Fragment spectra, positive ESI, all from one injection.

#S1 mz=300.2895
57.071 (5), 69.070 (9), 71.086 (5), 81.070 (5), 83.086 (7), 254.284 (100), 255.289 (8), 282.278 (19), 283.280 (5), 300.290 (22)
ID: Ion C18H38NO2+, likely [M+H]+ of C18H37NO2; structure open. It comes off at 6.2 min.
Candidates for C18H37NO2 [M+H]+, with the chance of each: 2-aminooctadecanoic acid, CCCCCCCCCCCCCCCCC(N)C(=O)O (6%); 3-dehydro-sphinganine, CCCCCCCCCCCCCCCC(=O)C(N)CO (5%); something else (89%)
Peak assignments: m/z 57.071 C4H9+; m/z 69.070 C5H9+; m/z 71.086 C5H11+; m/z 81.070 C6H9+; m/z 83.086 C6H11+; m/z 254.284 C17H36N+; m/z 300.290 C18H38NO2+ precursor

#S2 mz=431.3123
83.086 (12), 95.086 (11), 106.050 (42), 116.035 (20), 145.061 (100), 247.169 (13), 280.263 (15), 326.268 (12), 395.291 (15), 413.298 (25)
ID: Ion C22H43N2O6+, likely [M+H]+ of C22H42N2O6; structure open. Likely class: Carboxylic acids and derivatives. It comes off at 6.3 min.
Candidates for C22H42N2O6 [M+H]+, with the chance of each: N-3-hydroxy-13-methyl-hexadecanoyl glycyl-serine, CC(C)CCCCCCCCCCCC(O)CC(=O)NCC(=O)NC(CO)C(=O)O (30%); CCCCCCCCCCCCCCC(O)CC(=O)NCC(=O)NC(CO)C(=O)O (in silico) (3%); CCCC(C)CCCCCCCCCC(O)CC(=O)NCC(=O)NC(CO)C(=O)O (3%); something else (64%)
Peak assignments: m/z 83.086 C6H11+; m/z 95.086 C7H11+; m/z 106.050 C3H8NO3+; m/z 116.035 C4H6NO3+; m/z 145.061 C5H9N2O3+; m/z 280.263 C18H34NO+; m/z 326.268 C19H36NO3+; m/z 395.291 C22H39N2O4+

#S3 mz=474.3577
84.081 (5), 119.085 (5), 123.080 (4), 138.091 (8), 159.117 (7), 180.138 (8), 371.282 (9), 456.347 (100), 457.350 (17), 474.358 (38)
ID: The ion is C29H48NO4+. It comes off at 5.9 min.
Peak assignments: m/z 84.081 C5H10N+; m/z 119.085 C9H11+; m/z 123.080 C8H11O+; m/z 138.091 C8H12NO+; m/z 159.117 C12H15+; m/z 180.138 C11H18NO+; m/z 456.347 C29H46NO3+; m/z 474.358 C29H48NO4+ precursor

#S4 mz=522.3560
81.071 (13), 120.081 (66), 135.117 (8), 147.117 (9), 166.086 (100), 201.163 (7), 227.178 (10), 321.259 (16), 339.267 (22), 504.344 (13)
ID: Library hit: Phenylalanine conjugated chenodeoxycholic acid; C33H49NO5; [M+H-H2O]+; CC(CCC(=O)NC(Cc1ccccc1)C(=O)O)C1CCC2C3C(O)CC4CC(O)CCC4(C)C3CCC12C. Alternative with the same formula: Phe-HDCA (CC(CCC(=O)NC(Cc1ccccc1)C(=O)O)C1CCC2C3CC(O)C4CC(O)CCC4(C)C3CCC12C). Belongs to Lipids and lipid-like molecules / Steroids and steroid derivatives. It comes off at 5.4 min.
Peak assignments: m/z 81.071 C6H9+; m/z 120.081 C8H10N+; m/z 135.117 C10H15+; m/z 147.117 C11H15+; m/z 166.086 C9H12NO2+; m/z 321.259 C24H33+; m/z 339.267 C24H35O+

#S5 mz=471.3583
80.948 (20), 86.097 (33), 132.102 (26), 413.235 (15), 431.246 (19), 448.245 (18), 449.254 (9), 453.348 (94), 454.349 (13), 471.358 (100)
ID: The ion is C29H47N2O3+. It comes off at 5.3 min.
Peak assignments: m/z 86.097 C5H12N+; m/z 132.102 C6H14NO2+; m/z 453.348 C29H45N2O2+; m/z 471.358 C29H47N2O3+ precursor

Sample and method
Sample origin: Rattus norvegicus
MS platform: Q Exactive
Sample: treatment: prebiotic diet (GOS and polydextrose); extract: methanol-water methanol-water (1:1); material: feces; time: time point 3; latitude and longitude as deposited: 42.06 N, 87.67 W; strain: Sprague Dawley; sleep: sleep deprivation; method: C18 reverse phase, positive mode, Q Exactive
Dataset: ONR Primary - Stool and Plasma
Tags: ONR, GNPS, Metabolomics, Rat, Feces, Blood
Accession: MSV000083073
